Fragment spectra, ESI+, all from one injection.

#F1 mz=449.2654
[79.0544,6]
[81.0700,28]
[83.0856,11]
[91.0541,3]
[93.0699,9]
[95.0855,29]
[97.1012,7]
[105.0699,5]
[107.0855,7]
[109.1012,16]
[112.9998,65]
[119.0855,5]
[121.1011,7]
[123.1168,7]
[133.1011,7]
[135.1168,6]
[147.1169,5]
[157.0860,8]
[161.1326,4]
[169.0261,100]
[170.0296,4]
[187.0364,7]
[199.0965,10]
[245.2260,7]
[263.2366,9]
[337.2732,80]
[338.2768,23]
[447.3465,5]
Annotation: Ion C22H42O7P+, likely [M+H]+ of C22H41O7P; structure open. Class: Glycerophospholipids. (p = 0.98). RT = 5.4 min.
Peak formulas, by exact mass: m/z 79.0544 C6H7+; m/z 81.0700 C6H9+; m/z 83.0856 C6H11+; m/z 93.0699 C7H9+; m/z 95.0855 C7H11+; m/z 97.1012 C7H13+; m/z 105.0699 C8H9+; m/z 107.0855 C8H11+; m/z 109.1012 C8H13+; m/z 112.9998 CH6O4P+; m/z 119.0855 C9H11+; m/z 121.1011 C9H13+; m/z 123.1168 C9H15+; m/z 133.1011 C10H13+; m/z 135.1168 C10H15+; m/z 147.1169 C11H15+; m/z 157.0860 C8H13O3+; m/z 169.0261 C4H10O5P+; m/z 187.0364 C4H12O6P+; m/z 199.0965 C10H15O4+; m/z 245.2260 C18H29+; m/z 263.2366 C18H31O+ (C4H11O6P lost); m/z 337.2732 C21H37O3+ (CH5O4P lost)
Possible structures for C22H41O7P [M+H]+ (probability): CCCCCC=CCC=CCCCCCCCC(=O)OCC(O)COP(=O)(O)OC: 44%; CCCCCC=CCC=CCCCCCCCC(=O)OC(CO)COP(=O)(O)OC (in silico): 5%; other: 51%

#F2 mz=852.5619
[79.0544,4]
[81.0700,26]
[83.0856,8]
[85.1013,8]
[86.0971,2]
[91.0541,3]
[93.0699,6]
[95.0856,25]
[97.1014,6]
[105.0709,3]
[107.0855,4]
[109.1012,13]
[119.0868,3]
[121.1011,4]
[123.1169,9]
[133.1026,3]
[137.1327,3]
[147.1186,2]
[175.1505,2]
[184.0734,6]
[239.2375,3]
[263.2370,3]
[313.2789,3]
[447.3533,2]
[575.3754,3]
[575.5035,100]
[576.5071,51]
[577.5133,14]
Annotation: Fragments are those of a phosphatidylinositol. Mass fits PI 34:2, C43H79O13P, as [M+NH4]+. Only the total of carbons and double bonds is known. RT = 5.3 min.
Peak formulas, by exact mass: m/z 79.0544 C6H7+; m/z 81.0700 C6H9+; m/z 83.0856 C6H11+; m/z 85.1013 C6H13+; m/z 93.0699 C7H9+; m/z 95.0856 C7H11+; m/z 97.1014 C7H13+; m/z 109.1012 C8H13+; m/z 123.1169 C9H15+; m/z 575.5035 C37H67O4+

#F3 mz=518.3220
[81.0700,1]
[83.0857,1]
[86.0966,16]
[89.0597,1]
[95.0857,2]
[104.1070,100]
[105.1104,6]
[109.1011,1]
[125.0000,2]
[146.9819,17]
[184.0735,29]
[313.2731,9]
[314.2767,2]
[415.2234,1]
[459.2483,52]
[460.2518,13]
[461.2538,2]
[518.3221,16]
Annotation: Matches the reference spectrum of LPC 16:0: C24H50NO7P, ion [M+Na]+. The spectrum gives chain length, not branching or attachment site. RT = 5.1 min.
Peak formulas, by exact mass: m/z 86.0966 C5H12N+; m/z 95.0857 C7H11+; m/z 104.1070 C5H14NO+; m/z 146.9819 C2H5NaO4P+; m/z 313.2731 C19H37O3+; m/z 415.2234 C19H37NaO6P+ (C5H13NO lost); m/z 459.2483 C21H41NaO7P+ (C3H9N lost); m/z 518.3221 C24H50NNaO7P+ (precursor)

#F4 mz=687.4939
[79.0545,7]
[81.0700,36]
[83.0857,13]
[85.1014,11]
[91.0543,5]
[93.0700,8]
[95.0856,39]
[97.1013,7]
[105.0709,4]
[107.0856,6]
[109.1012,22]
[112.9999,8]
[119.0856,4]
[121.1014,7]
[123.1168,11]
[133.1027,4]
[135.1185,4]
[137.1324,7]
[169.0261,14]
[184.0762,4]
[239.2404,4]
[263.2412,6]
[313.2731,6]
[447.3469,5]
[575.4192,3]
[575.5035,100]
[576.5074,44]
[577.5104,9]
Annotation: Ion C38H72O8P+, likely [M+H]+ of C38H71O8P; structure open. (p = 0.98). RT = 5.0 min.
Peak formulas, by exact mass: m/z 79.0545 C6H7+; m/z 81.0700 C6H9+; m/z 83.0857 C6H11+; m/z 85.1014 C6H13+; m/z 91.0543 C7H7+; m/z 93.0700 C7H9+; m/z 95.0856 C7H11+; m/z 97.1013 C7H13+; m/z 107.0856 C8H11+; m/z 109.1012 C8H13+; m/z 112.9999 CH6O4P+; m/z 119.0856 C9H11+; m/z 121.1014 C9H13+; m/z 123.1168 C9H15+; m/z 137.1324 C10H17+; m/z 169.0261 C4H10O5P+; m/z 313.2731 C19H37O3+; m/z 447.3469 C28H47O4+; m/z 575.5035 C37H67O4+ (CH5O4P lost)
Possible structures for C38H71O8P [M+H]+ (probability): CCCCCC=CCC=CCCCCCCCC(=O)OC(COC(=O)CCCCCCCCCCCCCCC)COP(=O)(O)OC: 30%; CCCCCC=CCC=CCCCCCCCC(=O)OCC(COP(=O)(O)OC)OC(=O)CCCCCCCCCCCCCCC (in silico): 5%; other: 65%

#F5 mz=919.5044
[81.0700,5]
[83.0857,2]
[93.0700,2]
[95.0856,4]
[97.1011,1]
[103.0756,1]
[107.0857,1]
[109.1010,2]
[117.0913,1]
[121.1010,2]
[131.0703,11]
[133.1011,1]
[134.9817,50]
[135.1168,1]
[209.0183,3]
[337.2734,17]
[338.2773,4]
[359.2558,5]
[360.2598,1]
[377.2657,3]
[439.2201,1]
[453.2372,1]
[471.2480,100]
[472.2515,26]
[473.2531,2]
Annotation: Composition C44H82NaO14P2+; not identified further. (p = 0.91). RT = 5.3 min.
Peak formulas, by exact mass: m/z 81.0700 C6H9+; m/z 95.0856 C7H11+; m/z 131.0703 C6H11O3+; m/z 134.9817 CH5NaO4P+

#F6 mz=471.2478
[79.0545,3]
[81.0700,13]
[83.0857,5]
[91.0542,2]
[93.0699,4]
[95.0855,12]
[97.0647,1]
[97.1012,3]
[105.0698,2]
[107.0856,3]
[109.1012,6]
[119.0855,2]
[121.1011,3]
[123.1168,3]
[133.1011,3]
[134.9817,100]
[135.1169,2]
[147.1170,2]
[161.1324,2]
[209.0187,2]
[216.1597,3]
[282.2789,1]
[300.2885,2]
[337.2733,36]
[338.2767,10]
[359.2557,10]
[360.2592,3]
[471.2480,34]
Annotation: Ion C22H41NaO7P+, likely [M+Na]+ of C22H41O7P; structure open. (p = 0.94). RT = 5.2 min.
Peak formulas, by exact mass: m/z 81.0700 C6H9+; m/z 83.0857 C6H11+; m/z 93.0699 C7H9+; m/z 95.0855 C7H11+; m/z 109.1012 C8H13+; m/z 134.9817 CH5NaO4P+; m/z 359.2557 C21H36NaO3+ (CH5O4P lost); m/z 471.2480 C22H41NaO7P+ (precursor)
Possible structures for C22H41O7P [M+Na]+ (probability): CCCCCC=CCC=CCCCCCCCC(=O)OCC(O)COP(=O)(O)OC: 43%; CCCCCC=CCC=CCCCCCCCC(=O)OC(CO)COP(=O)(O)OC (in silico): 6%; other: 51%

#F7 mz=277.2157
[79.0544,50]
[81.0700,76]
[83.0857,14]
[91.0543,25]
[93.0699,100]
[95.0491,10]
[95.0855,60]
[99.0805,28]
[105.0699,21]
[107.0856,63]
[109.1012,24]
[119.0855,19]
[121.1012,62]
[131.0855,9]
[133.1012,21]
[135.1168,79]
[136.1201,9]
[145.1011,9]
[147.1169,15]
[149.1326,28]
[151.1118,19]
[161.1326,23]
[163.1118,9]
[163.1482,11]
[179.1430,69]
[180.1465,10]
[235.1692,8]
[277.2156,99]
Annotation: Composition C18H29O2+; not identified further. May be an in-source fragment. (p = 1.00). RT = 5.3 min.
Peak formulas, by exact mass: m/z 79.0544 C6H7+ (C12H22O2 lost); m/z 81.0700 C6H9+ (C12H20O2 lost); m/z 83.0857 C6H11+ (C12H18O2 lost); m/z 91.0543 C7H7+ (C11H22O2 lost); m/z 93.0699 C7H9+ (C11H20O2 lost); m/z 95.0491 C6H7O+ (C12H22O lost); m/z 95.0855 C7H11+ (C11H18O2 lost); m/z 99.0805 C6H11O+ (C12H18O lost); m/z 105.0699 C8H9+ (C10H20O2 lost); m/z 107.0856 C8H11+ (C10H18O2 lost); m/z 109.1012 C8H13+ (C10H16O2 lost); m/z 119.0855 C9H11+ (C9H18O2 lost); m/z 121.1012 C9H13+ (C9H16O2 lost); m/z 131.0855 C10H11+ (C8H18O2 lost); m/z 133.1012 C10H13+ (C8H16O2 lost); m/z 135.1168 C10H15+ (C8H14O2 lost); m/z 145.1011 C11H13+ (C7H16O2 lost); m/z 147.1169 C11H15+ (C7H14O2 lost); m/z 149.1326 C11H17+ (C7H12O2 lost); m/z 151.1118 C10H15O+ (C8H14O lost); m/z 161.1326 C12H17+ (C6H12O2 lost); m/z 163.1118 C11H15O+ (C7H14O lost); m/z 163.1482 C12H19+ (C6H10O2 lost); m/z 179.1430 C12H19O+ (C6H10O lost); m/z 235.1692 C15H23O2+ (C3H6 lost); m/z 277.2156 C18H29O2+ (precursor)

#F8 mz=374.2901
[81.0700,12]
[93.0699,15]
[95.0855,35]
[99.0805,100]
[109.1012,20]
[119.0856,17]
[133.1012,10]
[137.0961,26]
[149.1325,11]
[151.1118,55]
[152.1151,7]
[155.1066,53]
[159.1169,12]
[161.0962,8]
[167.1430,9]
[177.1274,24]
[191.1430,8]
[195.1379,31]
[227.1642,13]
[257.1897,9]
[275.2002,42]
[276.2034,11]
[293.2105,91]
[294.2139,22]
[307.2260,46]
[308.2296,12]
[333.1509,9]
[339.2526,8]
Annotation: Ion C20H40NO5+, likely [M+NH4]+ of C20H36O5; structure open. Class: Fatty Acyls. (p = 0.99). RT = 5.2 min.
Peak formulas, by exact mass: m/z 81.0700 C6H9+; m/z 93.0699 C7H9+; m/z 95.0855 C7H11+; m/z 99.0805 C6H11O+; m/z 109.1012 C8H13+; m/z 119.0856 C9H11+; m/z 133.1012 C10H13+; m/z 137.0961 C9H13O+; m/z 149.1325 C11H17+; m/z 151.1118 C10H15O+; m/z 155.1066 C9H15O2+; m/z 159.1169 C12H15+; m/z 161.0962 C11H13O+; m/z 167.1430 C11H19O+; m/z 177.1274 C12H17O+ (C8H23NO4 lost); m/z 191.1430 C13H19O+ (C7H21NO4 lost); m/z 195.1379 C12H19O2+ (C8H21NO3 lost); m/z 227.1642 C13H23O3+ (C7H17NO2 lost); m/z 257.1897 C18H25O+ (C2H15NO4 lost); m/z 275.2002 C18H27O2+ (C2H13NO3 lost); m/z 293.2105 C18H29O3+ (C2H11NO2 lost); m/z 307.2260 C19H31O3+ (CH9NO2 lost); m/z 339.2526 C20H35O4+ (H2O + NH3 lost)

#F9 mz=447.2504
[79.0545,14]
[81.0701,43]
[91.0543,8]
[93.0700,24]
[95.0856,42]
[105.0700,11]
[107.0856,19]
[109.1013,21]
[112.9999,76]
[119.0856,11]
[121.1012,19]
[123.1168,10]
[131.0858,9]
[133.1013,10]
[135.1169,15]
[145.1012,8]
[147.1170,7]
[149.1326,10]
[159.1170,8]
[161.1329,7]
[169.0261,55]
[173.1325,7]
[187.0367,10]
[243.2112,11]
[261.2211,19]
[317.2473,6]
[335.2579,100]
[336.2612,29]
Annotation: Ion C22H40O7P+, likely [M+H]+ of C22H39O7P; structure open. (p = 0.98). RT = 5.1 min.
Peak formulas, by exact mass: m/z 79.0545 C6H7+; m/z 81.0701 C6H9+; m/z 91.0543 C7H7+; m/z 93.0700 C7H9+; m/z 95.0856 C7H11+; m/z 105.0700 C8H9+; m/z 107.0856 C8H11+; m/z 109.1013 C8H13+; m/z 112.9999 CH6O4P+; m/z 119.0856 C9H11+; m/z 121.1012 C9H13+; m/z 123.1168 C9H15+; m/z 131.0858 C10H11+; m/z 133.1013 C10H13+; m/z 135.1169 C10H15+; m/z 145.1012 C11H13+; m/z 147.1170 C11H15+; m/z 149.1326 C11H17+; m/z 159.1170 C12H15+; m/z 161.1329 C12H17+; m/z 169.0261 C4H10O5P+; m/z 173.1325 C13H17+; m/z 187.0367 C4H12O6P+; m/z 243.2112 C18H27+; m/z 261.2211 C18H29O+ (C4H11O6P lost); m/z 317.2473 C21H33O2+ (CH7O5P lost); m/z 335.2579 C21H35O3+ (CH5O4P lost)
Possible structures for C22H39O7P [M+H]+ (probability): CCC=CCC=CCC=CCCCCCCCC(=O)OCC(O)COP(=O)(O)OC (in silico): 11%; CCC=CCC=CCC=CCCCCCCCC(=O)OC(CO)COP(=O)(O)OC (in silico): 4%; other: 85%

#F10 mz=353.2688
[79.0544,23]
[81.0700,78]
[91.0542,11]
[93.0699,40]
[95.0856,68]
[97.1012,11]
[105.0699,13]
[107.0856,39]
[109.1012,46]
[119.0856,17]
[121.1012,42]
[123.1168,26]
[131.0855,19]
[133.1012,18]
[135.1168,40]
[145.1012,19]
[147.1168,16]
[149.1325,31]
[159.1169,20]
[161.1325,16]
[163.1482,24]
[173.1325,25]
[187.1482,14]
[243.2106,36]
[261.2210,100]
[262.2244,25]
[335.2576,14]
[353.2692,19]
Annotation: Composition C21H37O4+; not identified further. (p = 1.00). RT = 5.0 min.
Peak formulas, by exact mass: m/z 79.0544 C6H7+; m/z 81.0700 C6H9+; m/z 91.0542 C7H7+; m/z 93.0699 C7H9+; m/z 95.0856 C7H11+; m/z 97.1012 C7H13+; m/z 105.0699 C8H9+; m/z 107.0856 C8H11+; m/z 109.1012 C8H13+; m/z 119.0856 C9H11+; m/z 121.1012 C9H13+; m/z 123.1168 C9H15+; m/z 131.0855 C10H11+; m/z 133.1012 C10H13+; m/z 135.1168 C10H15+; m/z 145.1012 C11H13+; m/z 147.1168 C11H15+; m/z 149.1325 C11H17+; m/z 159.1169 C12H15+ (C9H22O4 lost); m/z 161.1325 C12H17+ (C9H20O4 lost); m/z 163.1482 C12H19+ (C9H18O4 lost); m/z 173.1325 C13H17+ (C8H20O4 lost); m/z 187.1482 C14H19+ (C7H18O4 lost); m/z 243.2106 C18H27+ (C3H10O4 lost); m/z 261.2210 C18H29O+ (C3H8O3 lost); m/z 335.2576 C21H35O3+ (H2O lost); m/z 353.2692 C21H37O4+ (precursor)

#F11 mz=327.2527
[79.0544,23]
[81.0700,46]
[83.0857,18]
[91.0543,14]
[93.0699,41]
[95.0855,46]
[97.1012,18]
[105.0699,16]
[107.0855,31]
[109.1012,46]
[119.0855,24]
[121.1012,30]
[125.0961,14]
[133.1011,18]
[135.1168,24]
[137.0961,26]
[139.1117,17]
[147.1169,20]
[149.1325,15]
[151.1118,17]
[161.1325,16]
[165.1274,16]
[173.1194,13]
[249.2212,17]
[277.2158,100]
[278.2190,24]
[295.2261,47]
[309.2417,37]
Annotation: Ion C19H35O4+, likely [M+H]+ of C19H34O4; structure open. (p = 0.94). RT = 5.3 min.
Peak formulas, by exact mass: m/z 79.0544 C6H7+; m/z 81.0700 C6H9+; m/z 83.0857 C6H11+; m/z 91.0543 C7H7+; m/z 93.0699 C7H9+; m/z 95.0855 C7H11+; m/z 97.1012 C7H13+; m/z 105.0699 C8H9+; m/z 107.0855 C8H11+; m/z 109.1012 C8H13+; m/z 119.0855 C9H11+; m/z 121.1012 C9H13+; m/z 125.0961 C8H13O+; m/z 133.1011 C10H13+ (C9H22O4 lost); m/z 135.1168 C10H15+ (C9H20O4 lost); m/z 137.0961 C9H13O+ (C10H22O3 lost); m/z 139.1117 C9H15O+ (C10H20O3 lost); m/z 147.1169 C11H15+ (C8H20O4 lost); m/z 149.1325 C11H17+ (C8H18O4 lost); m/z 151.1118 C10H15O+ (C9H20O3 lost); m/z 161.1325 C12H17+ (C7H18O4 lost); m/z 165.1274 C11H17O+ (C8H18O3 lost); m/z 249.2212 C17H29O+ (C2H6O3 lost); m/z 277.2158 C18H29O2+ (CH6O2 lost); m/z 295.2261 C18H31O3+ (CH4O lost); m/z 309.2417 C19H33O3+ (H2O lost)
Possible structures for C19H34O4 [M+H]+ (probability): methyl 9,12-dioxooctadecanoate, CCCCCCC(=O)CCC(=O)CCCCCCCC(=O)OC: 22%; methyl 8,11-dioxooctadecanoate, CCCCCCCC(=O)CCC(=O)CCCCCCC(=O)OC: 3%; other: 75%

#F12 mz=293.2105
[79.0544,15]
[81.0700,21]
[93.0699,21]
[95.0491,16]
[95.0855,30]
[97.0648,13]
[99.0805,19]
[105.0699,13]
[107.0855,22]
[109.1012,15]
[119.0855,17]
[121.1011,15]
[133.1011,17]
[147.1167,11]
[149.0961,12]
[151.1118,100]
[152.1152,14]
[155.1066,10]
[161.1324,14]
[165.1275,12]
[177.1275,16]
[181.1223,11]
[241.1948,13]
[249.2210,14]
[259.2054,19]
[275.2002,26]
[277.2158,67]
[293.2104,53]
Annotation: Composition C18H29O3+; not identified further. May be an in-source fragment. (p = 1.00) Possibly an in-source product of F8. RT = 5.2 min.
Peak formulas, by exact mass: m/z 79.0544 C6H7+; m/z 81.0700 C6H9+; m/z 93.0699 C7H9+; m/z 95.0491 C6H7O+ (C12H22O2 lost); m/z 95.0855 C7H11+ (C11H18O3 lost); m/z 97.0648 C6H9O+ (C12H20O2 lost); m/z 99.0805 C6H11O+ (C12H18O2 lost); m/z 105.0699 C8H9+ (C10H20O3 lost); m/z 107.0855 C8H11+ (C10H18O3 lost); m/z 109.1012 C8H13+ (C10H16O3 lost); m/z 119.0855 C9H11+ (C9H18O3 lost); m/z 121.1011 C9H13+ (C9H16O3 lost); m/z 133.1011 C10H13+ (C8H16O3 lost); m/z 147.1167 C11H15+ (C7H14O3 lost); m/z 149.0961 C10H13O+ (C8H16O2 lost); m/z 151.1118 C10H15O+ (C8H14O2 lost); m/z 155.1066 C9H15O2+ (C9H14O lost); m/z 161.1324 C12H17+ (C6H12O3 lost); m/z 165.1275 C11H17O+ (C7H12O2 lost); m/z 177.1275 C12H17O+ (C6H12O2 lost); m/z 181.1223 C11H17O2+ (C7H12O lost); m/z 249.2210 C17H29O+ (CO2 lost); m/z 275.2002 C18H27O2+ (H2O lost); m/z 293.2104 C18H29O3+ (precursor)

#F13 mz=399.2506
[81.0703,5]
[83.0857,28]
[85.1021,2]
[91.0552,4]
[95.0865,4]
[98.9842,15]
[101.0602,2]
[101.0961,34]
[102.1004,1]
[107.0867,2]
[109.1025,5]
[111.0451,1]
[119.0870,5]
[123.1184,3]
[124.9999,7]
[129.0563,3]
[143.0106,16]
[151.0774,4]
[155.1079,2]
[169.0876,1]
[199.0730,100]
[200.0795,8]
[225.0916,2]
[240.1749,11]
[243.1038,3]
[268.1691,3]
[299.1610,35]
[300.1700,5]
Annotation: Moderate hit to Tri(butoxyethyl)phosphate, CCCCOCCOP(=O)(OCCOCCCC)OCCOCCCC; C18H39O7P as [M+H]+. The formula is firmer than the structure. RT = 5.3 min.
Peak formulas, by exact mass: m/z 83.0857 C6H11+; m/z 98.9842 H4O4P+; m/z 101.0961 C6H13O+; m/z 124.9999 C2H6O4P+; m/z 143.0106 C2H8O5P+; m/z 199.0730 C6H16O5P+; m/z 299.1610 C12H28O6P+ (C6H12O lost)

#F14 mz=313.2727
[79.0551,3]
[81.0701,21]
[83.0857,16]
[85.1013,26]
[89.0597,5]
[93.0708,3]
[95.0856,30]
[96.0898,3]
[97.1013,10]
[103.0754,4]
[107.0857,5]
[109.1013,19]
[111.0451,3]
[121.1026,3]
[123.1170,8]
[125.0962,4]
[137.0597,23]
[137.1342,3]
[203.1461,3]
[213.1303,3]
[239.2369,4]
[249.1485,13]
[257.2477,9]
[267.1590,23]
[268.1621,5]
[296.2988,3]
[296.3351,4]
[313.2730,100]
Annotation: Composition C19H37O3+; not identified further. (p = 0.91). RT = 5.1 min.
Peak formulas, by exact mass: m/z 79.0551 C6H7+; m/z 81.0701 C6H9+; m/z 83.0857 C6H11+; m/z 85.1013 C6H13+; m/z 93.0708 C7H9+; m/z 95.0856 C7H11+; m/z 97.1013 C7H13+; m/z 103.0754 C5H11O2+; m/z 107.0857 C8H11+; m/z 109.1013 C8H13+; m/z 111.0451 C6H7O2+; m/z 123.1170 C9H15+ (C10H22O3 lost); m/z 125.0962 C8H13O+ (C11H24O2 lost); m/z 239.2369 C16H31O+ (C3H6O2 lost); m/z 257.2477 C16H33O2+ (C3H4O lost); m/z 313.2730 C19H37O3+ (precursor)

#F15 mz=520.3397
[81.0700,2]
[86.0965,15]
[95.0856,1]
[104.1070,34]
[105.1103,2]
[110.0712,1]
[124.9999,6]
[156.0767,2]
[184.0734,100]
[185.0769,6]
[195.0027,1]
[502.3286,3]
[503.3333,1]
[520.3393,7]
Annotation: Fragments are those of a lysophosphatidylcholine. Mass fits LPC 18:2, C26H50NO7P, as [M+H]+. RT = 5.1 min.
Peak formulas, by exact mass: m/z 86.0965 C5H12N+; m/z 104.1070 C5H14NO+; m/z 124.9999 C2H6O4P+; m/z 184.0734 C5H15NO4P+; m/z 520.3393 C26H51NO7P+ (precursor)

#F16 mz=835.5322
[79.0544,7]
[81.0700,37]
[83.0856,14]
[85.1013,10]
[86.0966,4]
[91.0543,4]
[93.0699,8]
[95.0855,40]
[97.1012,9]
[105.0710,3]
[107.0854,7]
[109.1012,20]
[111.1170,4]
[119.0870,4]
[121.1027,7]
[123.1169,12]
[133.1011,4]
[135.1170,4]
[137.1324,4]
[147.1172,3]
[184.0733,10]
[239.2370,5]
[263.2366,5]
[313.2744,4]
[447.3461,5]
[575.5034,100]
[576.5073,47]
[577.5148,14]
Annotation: Ion C43H80O13P+, likely [M+H]+ of C43H79O13P; structure open. (p = 0.95). RT = 5.4 min.
Peak formulas, by exact mass: m/z 79.0544 C6H7+; m/z 81.0700 C6H9+; m/z 83.0856 C6H11+; m/z 85.1013 C6H13+; m/z 93.0699 C7H9+; m/z 95.0855 C7H11+; m/z 97.1012 C7H13+; m/z 107.0854 C8H11+; m/z 109.1012 C8H13+; m/z 123.1169 C9H15+; m/z 133.1011 C10H13+; m/z 137.1324 C10H17+; m/z 184.0733 C9H12O4+•; m/z 239.2370 C16H31O+; m/z 263.2366 C18H31O+; m/z 313.2744 C19H37O3+; m/z 447.3461 C28H47O4+; m/z 575.5034 C37H67O4+

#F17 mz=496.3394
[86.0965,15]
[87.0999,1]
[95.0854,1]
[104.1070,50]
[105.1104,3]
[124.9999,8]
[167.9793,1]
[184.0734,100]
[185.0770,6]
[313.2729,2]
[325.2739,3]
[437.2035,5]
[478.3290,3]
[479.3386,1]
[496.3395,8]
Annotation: Fragments are those of a lysophosphatidylcholine. Mass fits LPC 16:0, C24H50NO7P, as [M+H]+. The spectrum gives chain length, not branching or attachment site. RT = 5.1 min.
Peak formulas, by exact mass: m/z 86.0965 C5H12N+; m/z 104.1070 C5H14NO+; m/z 124.9999 C2H6O4P+; m/z 184.0734 C5H15NO4P+; m/z 496.3395 C24H51NO7P+ (precursor)

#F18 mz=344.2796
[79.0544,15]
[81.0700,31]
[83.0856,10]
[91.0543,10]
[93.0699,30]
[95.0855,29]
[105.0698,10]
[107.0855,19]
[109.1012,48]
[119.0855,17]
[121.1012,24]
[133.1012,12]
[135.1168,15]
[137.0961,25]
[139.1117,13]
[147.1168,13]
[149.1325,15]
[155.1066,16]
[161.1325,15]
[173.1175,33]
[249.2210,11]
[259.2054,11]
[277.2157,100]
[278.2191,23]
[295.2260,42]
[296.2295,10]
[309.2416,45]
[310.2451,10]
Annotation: Ion C19H38NO4+, likely [M+NH4]+ of C19H34O4; structure open. Class: Fatty Acyls. (p = 0.99). RT = 5.3 min.
Peak formulas, by exact mass: m/z 79.0544 C6H7+; m/z 81.0700 C6H9+; m/z 83.0856 C6H11+; m/z 91.0543 C7H7+; m/z 93.0699 C7H9+; m/z 95.0855 C7H11+; m/z 105.0698 C8H9+; m/z 107.0855 C8H11+; m/z 109.1012 C8H13+; m/z 119.0855 C9H11+; m/z 121.1012 C9H13+; m/z 133.1012 C10H13+; m/z 135.1168 C10H15+; m/z 137.0961 C9H13O+; m/z 139.1117 C9H15O+; m/z 147.1168 C11H15+ (C8H23NO4 lost); m/z 149.1325 C11H17+ (C8H21NO4 lost); m/z 155.1066 C9H15O2+ (C10H23NO2 lost); m/z 161.1325 C12H17+ (C7H21NO4 lost); m/z 173.1175 C9H17O3+ (C10H21NO lost); m/z 249.2210 C17H29O+ (C2H9NO3 lost); m/z 259.2054 C18H27O+ (CH11NO3 lost); m/z 277.2157 C18H29O2+ (CH9NO2 lost); m/z 295.2260 C18H31O3+ (CH7NO lost); m/z 309.2416 C19H33O3+ (H2O + NH3 lost)

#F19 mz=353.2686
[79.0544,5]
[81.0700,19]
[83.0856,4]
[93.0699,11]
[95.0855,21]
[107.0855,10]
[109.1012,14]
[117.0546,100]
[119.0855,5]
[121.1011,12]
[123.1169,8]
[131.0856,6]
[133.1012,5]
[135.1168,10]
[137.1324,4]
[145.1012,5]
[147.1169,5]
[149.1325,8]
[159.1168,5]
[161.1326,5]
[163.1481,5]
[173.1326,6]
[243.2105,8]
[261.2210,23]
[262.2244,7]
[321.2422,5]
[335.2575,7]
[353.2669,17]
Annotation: Composition C21H37O4+; not identified further. (p = 1.00). RT = 5.4 min.
Peak formulas, by exact mass: m/z 79.0544 C6H7+; m/z 81.0700 C6H9+; m/z 93.0699 C7H9+; m/z 95.0855 C7H11+; m/z 107.0855 C8H11+; m/z 109.1012 C8H13+; m/z 117.0546 C5H9O3+; m/z 119.0855 C9H11+; m/z 121.1011 C9H13+; m/z 123.1169 C9H15+; m/z 131.0856 C10H11+; m/z 133.1012 C10H13+; m/z 135.1168 C10H15+; m/z 145.1012 C11H13+; m/z 147.1169 C11H15+; m/z 149.1325 C11H17+; m/z 159.1168 C12H15+ (C9H22O4 lost); m/z 161.1326 C12H17+ (C9H20O4 lost); m/z 163.1481 C12H19+ (C9H18O4 lost); m/z 173.1326 C13H17+ (C8H20O4 lost); m/z 243.2105 C18H27+ (C3H10O4 lost); m/z 261.2210 C18H29O+ (C3H8O3 lost); m/z 321.2422 C20H33O3+ (CH4O lost); m/z 335.2575 C21H35O3+ (H2O lost); m/z 353.2669 C21H37O4+ (precursor)

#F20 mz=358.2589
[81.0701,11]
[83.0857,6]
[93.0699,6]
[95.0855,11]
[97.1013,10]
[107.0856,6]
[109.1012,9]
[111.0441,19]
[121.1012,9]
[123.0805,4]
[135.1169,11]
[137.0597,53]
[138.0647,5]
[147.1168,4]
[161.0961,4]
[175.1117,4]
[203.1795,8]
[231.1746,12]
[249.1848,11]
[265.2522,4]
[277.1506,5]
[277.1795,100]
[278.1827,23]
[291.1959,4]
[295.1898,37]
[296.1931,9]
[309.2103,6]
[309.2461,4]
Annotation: Ion C19H36NO5+, likely [M+NH4]+ of C19H32O5; structure open. (p = 0.99). RT = 5.4 min.
Peak formulas, by exact mass: m/z 81.0701 C6H9+; m/z 83.0857 C6H11+; m/z 93.0699 C7H9+; m/z 95.0855 C7H11+; m/z 97.1013 C7H13+; m/z 107.0856 C8H11+; m/z 109.1012 C8H13+; m/z 111.0441 C6H7O2+; m/z 121.1012 C9H13+; m/z 135.1169 C10H15+; m/z 137.0597 C8H9O2+; m/z 147.1168 C11H15+; m/z 161.0961 C11H13O+ (C8H23NO4 lost); m/z 175.1117 C12H15O+ (C7H21NO4 lost); m/z 231.1746 C16H23O+ (C3H13NO4 lost); m/z 249.1848 C16H25O2+ (C3H11NO3 lost); m/z 277.1795 C17H25O3+ (C2H11NO2 lost); m/z 291.1959 C18H27O3+ (CH9NO2 lost); m/z 295.1898 C17H27O4+ (C2H9NO lost)
Possible structures for C19H32O5 [M+NH4]+ (probability): COC(=O)CCCCCCCCCCC1(OC)OC(=O)C(C)=C1C: 38%; other: 62%

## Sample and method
Organism or sample type: Zea mays with Bacillus subtilis
Instrument: Q-Exactive
Preparation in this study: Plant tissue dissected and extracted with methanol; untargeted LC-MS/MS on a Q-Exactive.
Material: corn plant tissue
Extract: methanol
Treatment: Bacillus subtilis inoculation
Project: Corn-Bacillus Interaction V
